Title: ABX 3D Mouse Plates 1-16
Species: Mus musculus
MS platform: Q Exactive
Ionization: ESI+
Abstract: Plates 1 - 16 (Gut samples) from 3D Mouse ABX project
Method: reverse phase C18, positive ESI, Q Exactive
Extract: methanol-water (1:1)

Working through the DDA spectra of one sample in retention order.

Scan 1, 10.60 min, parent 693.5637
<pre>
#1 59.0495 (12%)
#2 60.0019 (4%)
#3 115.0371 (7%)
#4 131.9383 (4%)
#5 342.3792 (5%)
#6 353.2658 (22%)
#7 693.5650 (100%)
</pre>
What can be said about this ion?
No annotation.

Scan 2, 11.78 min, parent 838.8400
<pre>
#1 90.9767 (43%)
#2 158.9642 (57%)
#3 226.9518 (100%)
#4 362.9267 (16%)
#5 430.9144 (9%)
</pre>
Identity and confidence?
Unknown.

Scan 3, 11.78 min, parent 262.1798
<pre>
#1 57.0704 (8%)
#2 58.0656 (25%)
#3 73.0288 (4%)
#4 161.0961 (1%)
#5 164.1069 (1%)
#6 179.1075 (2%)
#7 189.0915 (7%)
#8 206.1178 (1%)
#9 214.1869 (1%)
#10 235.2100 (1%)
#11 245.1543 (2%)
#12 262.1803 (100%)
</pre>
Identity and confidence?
Peaks explained: 245.1543 C16H21O2+, 189.0915 C12H13O2+, 179.1075 C11H15O2+, 73.0288 C3H5O2+, 58.0656 C3H8N+, 57.0704 C4H9+. Ion formula C16H24NO2+; adduct and structure open. (p = 1.00)

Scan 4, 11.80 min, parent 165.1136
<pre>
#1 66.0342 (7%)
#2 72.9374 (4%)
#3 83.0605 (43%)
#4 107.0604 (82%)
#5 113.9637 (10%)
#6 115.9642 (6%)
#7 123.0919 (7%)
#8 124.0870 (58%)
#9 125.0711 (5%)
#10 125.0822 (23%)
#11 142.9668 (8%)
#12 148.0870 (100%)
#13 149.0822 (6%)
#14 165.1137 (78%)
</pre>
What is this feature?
Ion formula C8H13N4+; adduct and structure open. (p = 1.00)
